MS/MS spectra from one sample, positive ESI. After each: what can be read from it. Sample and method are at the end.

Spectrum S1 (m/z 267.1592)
strong (>30%): 123.0805 169.0861 [C9H13O3+ (C6H10O lost)]
medium (5-30%): 97.0649 [C6H9O+] 109.0649 [C7H9O+] 119.0858 [C9H11+] 121.1013 133.1013 139.0756 [C8H11O2+] 145.1014 [C11H13+] 151.0755 [C9H11O2+] 161.1326 [C12H17+] 175.0754 189.1274 [C13H17O+ (C2H6O3 lost)] 207.1020 [C12H15O3+ (C3H8O lost)] 207.1379 [C13H19O2+ (C2H4O2 lost)] 235.1331 [C14H19O3+ (CH4O lost)] 249.1473 267.1593 [precursor]
Annotation?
Ion formula C15H23O4+; adduct and structure open. Observed at 7.7 min.

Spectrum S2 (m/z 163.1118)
strong (>30%): 93.0700 [C7H9+ (C4H6O lost)] 121.1013 145.1013 [C11H13+ (H2O lost)] 163.1119 [precursor]
medium (5-30%): 79.0545 [C6H7+ (C5H8O lost)] 81.0701 [C6H9+ (C5H6O lost)] 91.0543 [C7H7+ (C4H8O lost)] 105.0700 [C8H9+ (C3H6O lost)] 107.0856 [C8H11+ (C3H4O lost)] 109.0649 [C7H9O+ (C4H6 lost)] 117.0699 [C9H9+ (C2H6O lost)] 119.0857 [C9H11+ (C2H4O lost)] 127.0754 135.0805 [C9H11O+ (C2H4 lost)] 135.1169 [C10H15+ (CO lost)]
weak (<5%): 95.0492 [C6H7O+ (C5H8 lost)] 121.0650 [C8H9O+ (C3H6 lost)] 130.0777
Annotation?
Ion formula C11H15O+; adduct and structure open. Observed at 7.7 min.

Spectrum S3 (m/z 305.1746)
strong (>30%): 111.0806 [C7H11O+] 193.0863 [C11H13O3+] 305.1747 [precursor]
medium (5-30%): 81.0702 [C6H9+] 93.0700 [C7H9+] 95.0857 [C7H11+] 109.0651 [C7H9O+] 121.1013 131.0856 137.0965 [C9H13O+] 139.0756 [C8H11O2+] 149.0964 [C10H13O+] 165.0913 [C10H13O2+] 177.0914 [C11H13O2+] 227.1435 [C16H19O+ (C2H6O3 lost)] 245.1539 [C16H21O2+ (C2H4O2 lost)] 269.1540 [C18H21O2+ (2 H2O lost)] 287.1648 [C18H23O3+ (H2O lost)]
Identity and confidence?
Ion formula C18H25O4+; adduct and structure open. Observed at 7.5 min.

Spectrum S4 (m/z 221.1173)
strong (>30%): 119.0857 [C9H11+] 133.1013 143.0857 [C11H11+ (C2H6O3 lost)] 147.0806 [C10H11O+ (C3H6O2 lost)] 161.0963 [C11H13O+ (C2H4O2 lost)] 163.1120 221.1175 [precursor]
medium (5-30%): 91.0544 [C7H7+] 105.0700 [C8H9+] 107.0493 [C7H7O+] 123.0804 129.0700 [C10H9+ (C3H8O3 lost)] 133.0650 145.1013 [C11H13+ (C2H4O3 lost)] 161.0603 [C10H9O2+ (C3H8O lost)] 179.1068 189.0913 [C12H13O2+ (CH4O lost)] 193.1224 [C12H17O2+ (CO lost)]
Which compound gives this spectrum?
Level 3: related to the [M+H]+ ion of Methyl jasmonate, CCC=CCC1C(=O)CCC1CC(=O)OC, with -H4 (-4.0313 Da). Likely C13H16O3, observed as [M+H]+. The scaffold is a hypothesis. Observed at 7.5 min.

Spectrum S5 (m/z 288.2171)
strong (>30%): 109.1013 [C8H13+] 149.1327 [C11H17+] 189.1640 [C14H21+ (CH9NO4 lost)] 217.1591 [C15H21O+ (H9NO3 lost)] 235.1696 [C15H23O2+ (2 H2O + NH3 lost)] 253.1801 [C15H25O3+ (H2O + NH3 lost)]
medium (5-30%): 83.0858 [C6H11+] 95.0857 [C7H11+] 107.0856 [C8H11+] 115.0755 [C6H11O2+] 119.0857 [C9H11+] 125.1326 [C9H17+] 165.1640 [C12H21+] 175.1484 [C13H19+] 207.1747 [C14H23O+ (CH7NO3 lost)] 225.1852 [C14H25O2+ (CH5NO2 lost)] 256.0974 271.1907 [C15H27O4+ (NH3 lost)]
Annotation?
Ion formula C15H30NO4+; adduct and structure open. Observed at 7.6 min.

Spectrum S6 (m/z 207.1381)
strong (>30%): 133.1013
medium (5-30%): 91.0543 [C7H7+] 105.0700 [C8H9+] 131.0857 147.0806 [C10H11O+ (C3H8O lost)] 147.1170 [C11H15+ (C2H4O2 lost)] 175.1120 [C12H15O+ (CH4O lost)] 207.1380 [precursor]
weak (<5%): 79.0545 119.0856 [C9H11+ (C4H8O2 lost)] 161.0963
Annotation?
Ion formula C13H19O2+; adduct and structure open. Observed at 7.4 min.

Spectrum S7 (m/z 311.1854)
strong (>30%): 115.0754 [C6H11O2+] 123.0806 151.0755 [C9H11O2+] 237.1124 [C13H17O4+ (C4H10O lost)] 293.1755 [C17H25O4+ (H2O lost)] 311.1851 [precursor]
medium (5-30%): 81.0700 [C6H9+] 95.0856 [C7H11+] 97.0649 [C6H9O+] 107.0856 [C8H11+] 109.1012 [C8H13+] 111.0441 [C6H7O2+] 119.0856 [C9H11+] 121.1013 131.0856 137.0961 [C9H13O+] 139.0754 [C8H11O2+] 177.0911 [C11H13O2+]
Which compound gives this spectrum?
Ion formula C17H27O5+; adduct and structure open. Observed at 7.5 min.

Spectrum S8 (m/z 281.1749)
strong (>30%): 93.0701 [C7H9+] 97.0648 [C6H9O+] 109.1013 [C8H13+] 119.0856 [C9H11+] 121.1013 123.0806 203.1433 [C14H19O+ (C2H6O3 lost)] 217.1225 [C14H17O2+ (C2H8O2 lost)] 231.1384 [C15H19O2+ (CH6O2 lost)] 249.1488 [C15H21O3+ (CH4O lost)] 263.1644 [C16H23O3+ (H2O lost)] 281.1754 [precursor]
medium (5-30%): 107.0856 [C8H11+] 135.0807 [C9H11O+] 159.1171 [C12H15+] 179.1067 [C11H15O2+] 189.1277 [C13H17O+ (C3H8O3 lost)] 263.2007
Annotation?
Ion formula C16H25O4+; adduct and structure open. Observed at 7.5 min.

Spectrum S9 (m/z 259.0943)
strong (>30%): 259.0944 [precursor]
medium (5-30%): 79.0545 [C6H7+] 99.0805 [C6H11O+] 107.0857 [C8H11+] 109.0649 [C7H9O+] 117.0700 [C9H9+] 121.1014 131.0855 137.0598 [C8H9O2+] 145.1016 [C11H13+] 149.0964 [C10H13O+] 165.0545 [C9H9O3+ (C4H7NaO lost)] 215.1048 [C12H16NaO2+ (CO2 lost)] 227.2199
weak (<5%): 81.0702 [C6H9+] 99.0441 [C5H7O2+] 119.0859 [C9H11+] 143.0859 [C11H11+]
What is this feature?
Ion formula C13H16NaO4+; adduct and structure open. This ion alone may not settle the call. Observed at 7.5 min.

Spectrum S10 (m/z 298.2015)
strong (>30%): 115.0756 [C6H11O2+] 121.0650 [C8H9O+] 149.0599 [C9H9O2+] 181.0862 [C10H13O3+] 221.1175 [C13H17O3+ (C3H11NO lost)]
medium (5-30%): 79.0545 [C6H7+] 93.0700 [C7H9+] 95.0858 [C7H11+] 97.0651 [C6H9O+] 105.0700 [C8H9+] 107.0494 [C7H7O+] 119.0858 [C9H11+] 135.0806 [C9H11O+] 143.0858 [C11H11+] 147.0807 [C10H11O+] 161.0962 [C11H13O+] 203.1060 [C13H15O2+ (C3H13NO2 lost)] 263.1641 [C16H23O3+ (H2O + NH3 lost)]
Which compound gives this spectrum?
Ion formula C16H28NO4+; adduct and structure open. Observed at 7.4 min.

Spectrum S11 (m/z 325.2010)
strong (>30%): 97.0649 [C6H9O+] 109.0649 [C7H9O+] 109.1013 [C8H13+] 121.1013 123.0805 139.0755 [C8H11O2+] 169.0864 [C9H13O3+] 267.1597 [C15H23O4+ (C3H6O lost)]
medium (5-30%): 93.0700 [C7H9+] 95.0855 [C7H11+] 107.0856 [C8H11+] 111.0805 [C7H11O+] 113.0598 [C6H9O2+] 115.0754 [C6H11O2+] 139.1118 [C9H15O+] 163.1119 [C11H15O+] 181.0869 [C10H13O3+] 289.1414
Identity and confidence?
Ion formula C18H29O5+; adduct and structure open. Observed at 7.5 min.

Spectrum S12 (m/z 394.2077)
strong (>30%): 87.0442 [C4H7O2+] 101.0599 [C5H9O2+] 119.0705 [C5H11O3+] 155.0705 [C8H11O3+] 173.0812 [C8H13O4+] 205.1073 [C9H17O5+]
medium (5-30%): 109.0650 [C7H9O+] 187.0969 [C9H15O4+] 191.0915 [C8H15O5+] 259.1178 [C12H19O6+] 291.1444 [C13H23O7+] 299.1646 359.1864
weak (<5%): 95.0492 [C6H7O+] 105.0548 [C4H9O3+] 123.0805 135.0808 [C9H11O+] 149.0962 [C10H13O+]
Best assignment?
Ion C17H32NO9+, likely [M+NH4]+ of C17H28O9; structure open. Class: Carboxylic acids and derivatives. Observed at 7.4 min.

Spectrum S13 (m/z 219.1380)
strong (>30%): 131.0856 145.1012 [C11H13+ (C3H6O2 lost)] 173.1325 [C13H17+ (CH2O2 lost)] 219.1381 [precursor]
medium (5-30%): 105.0700 [C8H9+] 107.0856 [C8H11+] 117.0700 [C9H9+] 119.0858 [C9H11+] 133.1009 145.0650 [C10H9O+ (C4H10O lost)] 159.0806 [C11H11O+ (C3H8O lost)] 159.1165 [C12H15+ (C2H4O2 lost)] 177.0911 [C11H13O2+ (C3H6 lost)] 177.1273 [C12H17O+ (C2H2O lost)] 187.0752 191.1431 [C13H19O+ (CO lost)] 201.0910 201.1275 [C14H17O+ (H2O lost)]
What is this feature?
Ion formula C14H19O2+; adduct and structure open. Observed at 7.7 min.

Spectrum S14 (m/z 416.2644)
strong (>30%): 123.0806 139.0755 [C8H11O2+] 169.0862 [C9H13O3+]
medium (5-30%): 95.0857 [C7H11+] 97.0650 [C6H9O+] 101.0598 [C5H9O2+] 107.0856 [C8H11+] 109.0650 [C7H9O+] 109.1013 [C8H13+] 111.0805 [C7H11O+] 113.0599 [C6H9O2+] 121.1013 137.0962 [C9H13O+] 149.0964 [C10H13O+] 151.1120 [C10H15O+] 179.1070 [C11H15O2+] 197.1170 [C11H17O3+] 227.1273 [C12H19O4+]
Annotation?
Ion C21H38NO7+, likely [M+NH4]+ of C21H34O7; structure open. Observed at 7.7 min.

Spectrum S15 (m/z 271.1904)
strong (>30%): 109.1013 [C8H13+] 119.0856 [C9H11+] 149.1326 [C11H17+] 189.1638 [C14H21+ (CH6O4 lost)]
medium (5-30%): 83.0857 [C6H11+] 95.0856 [C7H11+] 107.0856 [C8H11+] 115.0754 [C6H11O2+] 121.1013 133.1013 135.0805 [C9H11O+] 143.0706 [C7H11O3+] 161.0963 175.1483 [C13H19+ (C2H8O4 lost)] 207.1746 [C14H23O+ (CH2O2 + H2O lost)] 217.1590 [C15H21O+ (3 H2O lost)] 235.1695 [C15H23O2+ (2 H2O lost)] 253.1802 [C15H25O3+ (H2O lost)]
Annotation?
Ion C15H27O4+, likely [M+H]+ of C15H26O4; structure open. Observed at 7.7 min.

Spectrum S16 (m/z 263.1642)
strong (>30%): 263.1644 [precursor]
medium (5-30%): 119.0856 [C9H11+] 133.1012 147.0806 [C10H11O+] 159.1170 [C12H15+] 161.0962 [C11H13O+] 189.0912 [C12H13O2+ (C4H10O lost)] 203.1432 [C14H19O+ (C2H4O2 lost)] 207.1017 [C12H15O3+ (C4H8 lost)] 245.1540 [C16H21O2+ (H2O lost)]
weak (<5%): 81.0701 [C6H9+] 105.0700 [C8H9+] 123.0806 135.0806 [C9H11O+] 143.0858 [C11H11+] 157.1014 [C12H13+] 163.0754 [C10H11O2+] 185.1325
Which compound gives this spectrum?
Level 3: related to the [M+H-H2O]+ ion of Walleminone, C=C1CC(O)C(O)C(C)C(=O)CC2C1CC2(C)C, with +CO (+27.9949 Da). Ion formula C16H23O3+. Treat the relationship as a lead only. Observed at 7.7 min.

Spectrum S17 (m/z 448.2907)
strong (>30%): 237.1489 [C14H21O3+]
medium (5-30%): 87.0443 [C4H7O2+] 89.0598 [C4H9O2+] 93.0700 [C7H9+] 133.0860 133.1014 149.0964 [C10H13O+] 151.1119 [C10H15O+] 175.1120 [C12H15O+] 193.1225 [C12H17O2+] 431.2646 [C22H39O8+ (NH3 lost)]
weak (<5%): 99.0442 105.0700 107.0855 147.1171 239.1476 281.1753
Identity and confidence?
Ion C22H42NO8+, likely [M+NH4]+ of C22H38O8; structure open. Observed at 7.6 min.
Chance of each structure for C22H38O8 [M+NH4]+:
0.13 CCC=CCC1C(=O)CCC1CC(=O)OCCOCCOCCOCCOCCO (in silico)
0.87 not listed

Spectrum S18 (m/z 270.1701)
strong (>30%): 221.1175 [C13H17O3+ (CH7NO lost)]
medium (5-30%): 119.0857 [C9H11+] 133.1013 143.0857 [C11H11+] 147.0806 [C10H11O+] 161.0963 [C11H13O+] 189.0912 [C12H13O2+ (C2H11NO2 lost)]
weak (<5%): 91.0543 105.0700 [C8H9+] 129.0701 179.1068 193.1225
What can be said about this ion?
Ion C14H24NO4+, likely [M+NH4]+ of C14H20O4; structure open. Observed at 7.4 min.

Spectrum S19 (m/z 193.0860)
strong (>30%): 193.0861 [precursor]
medium (5-30%): 91.0544 [C7H7+] 105.0700 [C8H9+ (C3H4O3 lost)] 119.0857 [C9H11+ (C2H2O3 lost)] 133.1013 147.0806 [C10H11O+ (CH2O2 lost)] 147.1170 151.0756 [C9H11O2+ (C2H2O lost)] 175.0756 [C11H11O2+ (H2O lost)]
weak (<5%): 93.0700 [C7H9+] 109.0649 [C7H9O+ (C4H4O2 lost)] 121.0648 [C8H9O+ (C3H4O2 lost)] 131.0859 133.0650 [C9H9O+ (C2H4O2 lost)] 137.0962 [C9H13O+ (C2O2 lost)] 151.1120 165.0916 [C10H13O2+ (CO lost)] 175.1115
Identity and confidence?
Ion formula C11H13O3+; adduct and structure open. Observed at 7.5 min.

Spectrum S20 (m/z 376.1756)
strong (>30%): 91.0544 [C7H7+] 147.0654 [C6H11O4+]
medium (5-30%): 81.0338 [C5H5O+] 83.0493 [C5H7O+] 85.0286 [C4H5O2+] 105.0337 [C7H5O+] 107.0493 [C7H7O+] 111.0441 [C6H7O2+] 129.0548 [C6H9O3+] 253.1074 [C13H17O5+] 359.1492 [C20H23O6+ (NH3 lost)]
weak (<5%): 79.0545 87.0442 97.0285 99.0443 [C5H7O2+] 113.0598 127.0393 251.0916
Which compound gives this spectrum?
Ion C20H26NO6+, likely [M+NH4]+ of C20H22O6; structure open. Observed at 7.5 min.
Chance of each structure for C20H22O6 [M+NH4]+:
0.15 OCC(O)C1OC(c2ccccc2)OC2COC(c3ccccc3)OC21
0.09 OCC1OC(c2ccccc2)OC2C(CO)OC(c3ccccc3)OC12
0.06 OCC1OC(c2ccccc2)OCC(O)C2OC(c3ccccc3)OC12
0.05 OC1COC(c2ccccc2)OCC2OC(c3ccccc3)OC2C1O
0.05 OC1COC(c2ccccc2)OC(C2COC(c3ccccc3)O2)C1O
0.60 not listed

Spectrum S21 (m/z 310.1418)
strong (>30%): 179.1068 [C11H15O2+] 193.1224 [C12H17O2+] 207.1017 239.1279
medium (5-30%): 83.0493 [C5H7O+] 91.0542 [C7H7+] 119.0856 [C9H11+] 125.0597 [C7H9O2+] 133.1012 161.0962 [C11H13O+] 165.0912 [C10H13O2+] 225.1122 229.0993 [C12H18ClO2+ (CH7NO3 lost)]
weak (<5%): 97.0649 [C6H9O+] 105.0699 169.0778 201.0677 243.0787
Which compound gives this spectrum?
Ion formula C13H25ClNO5+; adduct and structure open. Observed at 7.6 min.

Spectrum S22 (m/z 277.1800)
strong (>30%): 277.1801 [precursor]
medium (5-30%): 119.0856 [C9H11+] 121.1014 123.0806 133.1012 157.1015 [C12H13+] 159.1171 [C12H15+] 161.0962 [C11H13O+] 171.1381 [C10H19O2+] 203.1067 [C13H15O2+ (C4H10O lost)] 217.1586 [C15H21O+ (C2H4O2 lost)] 221.1174 [C13H17O3+ (C4H8 lost)] 259.1698 [C17H23O2+ (H2O lost)]
weak (<5%): 97.0649 [C6H9O+] 109.0649 [C7H9O+] 135.0807 [C9H11O+] 175.1118 [C12H15O+] 177.0915 [C11H13O2+]
What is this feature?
Ion formula C17H25O3+; adduct and structure open. Observed at 7.8 min.

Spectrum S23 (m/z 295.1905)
strong (>30%): 81.0702 [C6H9+] 93.0701 [C7H9+] 95.0857 [C7H11+] 97.0649 [C6H9O+] 119.0858 [C9H11+] 121.1013 123.0806 133.1014 135.0806 [C9H11O+] 161.0962 [C11H13O+] 245.1541 [C16H21O2+ (CH6O2 lost)] 295.1891 [precursor]
medium (5-30%): 91.0544 [C7H7+] 109.1013 [C8H13+] 125.0598 [C7H9O2+] 157.1013 [C12H13+] 175.1120 [C12H15O+] 277.1802 [C17H25O3+ (H2O lost)]
Identity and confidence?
Ion C17H27O4+, likely [M+H]+ of C17H26O4; structure open. Observed at 7.5 min.

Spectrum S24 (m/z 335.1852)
strong (>30%): 303.1594 [C18H23O4+ (CH4O lost)] 335.1846 [precursor]
medium (5-30%): 81.0701 [C6H9+] 93.0700 [C7H9+] 101.0599 [C5H9O2+] 121.1012 123.0805 151.0756 [C9H11O2+] 171.0809 [C12H11O+] 185.0964 [C13H13O+] 189.1274 [C13H17O+] 207.1378 [C13H19O2+] 215.1435 [C15H19O+] 219.1021 [C13H15O3+] 243.1379 [C16H19O2+ (C3H8O3 lost)] 247.0967 [C14H15O4+ (C5H12O lost)] 285.1487 [C18H21O3+ (CH6O2 lost)] 317.1747 [C19H25O4+ (H2O lost)]
Best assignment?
Ion formula C19H27O5+; adduct and structure open. Observed at 7.6 min.

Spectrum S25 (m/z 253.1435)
strong (>30%): 123.0805 175.1119 [C12H15O+ (C2H6O3 lost)] 177.0911 [C11H13O2+ (C3H8O2 lost)] 193.1224 [C12H17O2+ (C2H4O2 lost)] 217.1226 [C14H17O2+ (2 H2O lost)] 235.1331 [C14H19O3+ (H2O lost)] 235.1697
medium (5-30%): 99.0441 [C5H7O2+] 107.0856 [C8H11+] 119.0856 [C9H11+] 133.1012 135.0805 [C9H11O+] 147.0806 [C10H11O+] 147.1169 [C11H15+] 175.0758 [C11H11O2+ (C3H10O2 lost)] 195.1017 [C11H15O3+ (C3H6O lost)] 207.1018 [C12H15O3+ (C2H6O lost)] 253.1438 [precursor]
Which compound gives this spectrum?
Ion formula C14H21O4+; adduct and structure open. Observed at 7.7 min.

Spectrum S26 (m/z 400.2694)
strong (>30%): 79.0546 [C6H7+] 81.0702 [C6H9+] 93.0700 [C7H9+] 95.0857 [C7H11+] 97.0649 [C6H9O+] 105.0700 [C8H9+] 107.0858 [C8H11+] 109.0650 [C7H9O+] 109.1012 [C8H13+] 121.1014 123.0806 131.0856 133.1012 137.0963 [C9H13O+] 139.0756 [C8H11O2+] 151.0756 [C9H11O2+] 183.1017 [C10H15O3+] 251.1270
Which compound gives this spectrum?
Ion C21H38NO6+, likely [M+NH4]+ of C21H34O6; structure open. Observed at 7.5 min.

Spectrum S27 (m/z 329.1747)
strong (>30%): 95.0857 [C7H11+] 97.0650 [C6H9O+] 115.0755 [C6H11O2+] 121.1013 123.0806 155.1069 [C9H15O2+] 297.1490 [C19H21O3+ (CH4O lost)] 329.1753 [precursor]
medium (5-30%): 107.0857 [C8H11+] 109.1013 [C8H13+] 125.0600 [C7H9O2+] 131.0856 137.0963 [C9H13O+] 139.0754 [C8H11O2+] 145.1013 [C11H13+] 149.0966 [C10H13O+] 173.0965 [C12H13O+] 201.0908 [C13H13O2+]
Best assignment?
Ion formula C20H25O4+; adduct and structure open. Observed at 7.5 min.

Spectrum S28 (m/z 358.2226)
strong (>30%): 109.0649 [C7H9O+] 129.0911 [C7H13O2+] 139.0755 [C8H11O2+] 157.0862 [C8H13O3+] 169.0861 [C9H13O3+]
medium (5-30%): 97.0649 [C6H9O+] 107.0856 [C8H11+] 109.1013 [C8H13+] 111.0806 [C7H11O+] 113.0599 [C6H9O2+] 115.0755 [C6H11O2+] 121.1014 123.0806 137.0964 [C9H13O+] 277.1799 [C17H25O3+ (CH7NO3 lost)] 295.1907 [C17H27O4+ (CH5NO2 lost)] 305.1752 [C18H25O4+ (2 H2O + NH3 lost)] 323.1859 [C18H27O5+ (H2O + NH3 lost)]
Annotation?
Ion formula C18H32NO6+; adduct and structure open. Observed at 7.7 min.

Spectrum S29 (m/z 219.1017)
strong (>30%): 117.0700 [C9H9+] 131.0856 145.0649 [C10H9O+ (C3H6O2 lost)] 159.0806 [C11H11O+ (C2H4O2 lost)]
medium (5-30%): 85.0649 [C5H9O+] 91.0543 [C7H7+] 105.0336 [C7H5O+] 128.0621 141.0699 [C11H9+ (C2H6O3 lost)] 169.0648 [C12H9O+ (CH6O2 lost)] 187.0755 [C12H11O2+ (CH4O lost)]
weak (<5%): 115.0543 [C9H7+] 129.0698 143.0856 [C11H11+ (C2H4O3 lost)] 173.1328 219.1017 [precursor]
Identity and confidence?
Ion formula C13H15O3+; adduct and structure open. Observed at 7.6 min.

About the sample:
Sample origin: Pseudo-nitzschia cuspidata
Instrument: Q Exactive
Method: Q Exactive
Treatment: jasmonic acid
Project: 220420 PcuspJA EnvMetabOrbi
Keywords: Ocean
